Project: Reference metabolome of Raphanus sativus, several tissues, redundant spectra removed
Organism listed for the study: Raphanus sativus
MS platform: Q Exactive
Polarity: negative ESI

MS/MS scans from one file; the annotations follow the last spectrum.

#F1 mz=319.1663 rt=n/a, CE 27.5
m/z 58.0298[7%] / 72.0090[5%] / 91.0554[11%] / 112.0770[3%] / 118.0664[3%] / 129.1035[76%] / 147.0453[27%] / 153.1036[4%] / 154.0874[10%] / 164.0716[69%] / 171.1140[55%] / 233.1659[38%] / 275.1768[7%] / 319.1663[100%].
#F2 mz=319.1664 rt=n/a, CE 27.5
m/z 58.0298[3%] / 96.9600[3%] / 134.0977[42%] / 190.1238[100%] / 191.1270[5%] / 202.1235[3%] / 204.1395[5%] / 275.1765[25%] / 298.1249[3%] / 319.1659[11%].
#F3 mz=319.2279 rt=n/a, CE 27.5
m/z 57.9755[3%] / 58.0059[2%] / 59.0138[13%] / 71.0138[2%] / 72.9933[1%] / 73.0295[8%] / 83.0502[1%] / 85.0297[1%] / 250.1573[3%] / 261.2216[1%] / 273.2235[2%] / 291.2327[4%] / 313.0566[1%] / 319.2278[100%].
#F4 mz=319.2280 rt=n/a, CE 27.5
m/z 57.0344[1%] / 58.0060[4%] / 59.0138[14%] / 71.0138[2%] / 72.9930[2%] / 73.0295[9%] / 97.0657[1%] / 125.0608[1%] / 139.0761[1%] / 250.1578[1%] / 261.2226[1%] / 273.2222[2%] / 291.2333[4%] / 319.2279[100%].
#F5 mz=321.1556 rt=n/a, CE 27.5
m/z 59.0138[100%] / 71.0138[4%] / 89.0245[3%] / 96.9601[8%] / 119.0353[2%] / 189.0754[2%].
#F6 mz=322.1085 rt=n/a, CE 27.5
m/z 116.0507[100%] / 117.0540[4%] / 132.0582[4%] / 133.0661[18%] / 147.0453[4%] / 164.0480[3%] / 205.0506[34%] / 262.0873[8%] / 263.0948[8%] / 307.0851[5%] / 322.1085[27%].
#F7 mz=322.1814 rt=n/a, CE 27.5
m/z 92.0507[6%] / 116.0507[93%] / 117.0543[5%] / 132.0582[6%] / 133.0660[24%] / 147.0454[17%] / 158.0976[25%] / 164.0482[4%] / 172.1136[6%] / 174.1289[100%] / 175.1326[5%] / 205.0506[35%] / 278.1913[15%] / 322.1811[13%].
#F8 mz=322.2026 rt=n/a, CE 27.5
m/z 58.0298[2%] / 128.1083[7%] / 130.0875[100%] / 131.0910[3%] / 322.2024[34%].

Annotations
F1 (319.1663): Composition C17H23N2O4-; not identified further. Likely class: Carboxylic acids and derivatives.
Peak formulas, by exact mass: 58.0298: C2H4NO- | 72.0090: C2H2NO2- | 91.0554: C7H7- | 112.0770: C6H10NO- | 118.0664: C8H8N- | 129.1035: C6H13N2O- | 147.0453: C9H7O2- | 153.1036: C8H13N2O- | 154.0874: C8H12NO2- | 164.0716: C9H10NO2- | 171.1140: C8H15N2O2- | 233.1659: C14H21N2O- (C3H2O3 lost) | 275.1768: C16H23N2O2- (CO2 lost) | 319.1663: precursor
F2 (319.1664): Ion C17H23N2O4-, likely [M-H]- of C17H24N2O4; structure open.
Peak formulas, by exact mass: 134.0977: C9H12N- | 190.1238: C12H16NO- | 204.1395: C13H18NO- | 275.1765: C16H23N2O2- (CO2 lost) | 319.1659: precursor
F3 (319.2279): Composition C20H31O3-; not identified further.
Peak formulas, by exact mass: 59.0138: C2H3O2- | 71.0138: C3H3O2- | 72.9933: C2HO3- | 73.0295: C3H5O2- | 83.0502: C5H7O- | 85.0297: C4H5O2- | 250.1573: C15H22O3-• | 273.2235: C19H29O- (CH2O2 lost) | 291.2327: C19H31O2- (CO lost) | 319.2278: precursor
F4 (319.2280): Composition C20H31O3-; not identified further.
Peak formulas, by exact mass: 57.0344: C3H5O- | 59.0138: C2H3O2- | 71.0138: C3H3O2- | 72.9930: C2HO3- | 73.0295: C3H5O2- | 97.0657: C6H9O- | 125.0608: C7H9O2- | 139.0761: C8H11O2- | 250.1578: C15H22O3-• | 261.2226: C18H29O- (C2H2O2 lost) | 273.2222: C19H29O- (CH2O2 lost) | 291.2333: C19H31O2- (CO lost) | 319.2279: precursor
F5 (321.1556): Ion C14H25O8-, likely [M-H]- of C14H26O8; structure open. (p = 0.71).
Peak formulas, by exact mass: 59.0138: C2H3O2- | 71.0138: C3H3O2-
F6 (322.1085): Composition C19H16NO4-; not identified further. (p = 1.00).
Peak formulas, by exact mass: 116.0507: C8H6N- | 133.0661: C9H9O- | 147.0453: C9H7O2- | 205.0506: C11H9O4- | 262.0873: C17H12NO2- (C2H4O2 lost) | 322.1085: precursor
F7 (322.1814): Ion C21H24NO2-, likely [M-H]- of C21H25NO2; structure open.
Peak formulas, by exact mass: 92.0507: C6H6N- | 116.0507: C8H6N- | 133.0660: C9H9O- | 147.0454: C9H7O2- | 158.0976: C11H12N- | 172.1136: C12H14N- | 174.1289: C12H16N- | 278.1913: C20H24N- (CO2 lost) | 322.1811: precursor
F8 (322.2026): Ion C18H28NO4-, likely [M-H]- of C18H29NO4; structure open. Likely class: Carboxylic acids and derivatives. (p = 0.98).
Peak formulas, by exact mass: 128.1083: C7H14NO- | 130.0875: C6H12NO2- | 322.2024: precursor
Structure candidates for C18H29NO4 [M-H]-, most likely first: 0.30 JA-L-Ile, CCC=CCC1C(=O)CCC1CC(=O)NC(C(=O)O)C(C)CC | 0.13 CCC=CCC1C(=O)CCC1CC(=O)NC(CC(C)C)C(=O)O | 0.57 something else
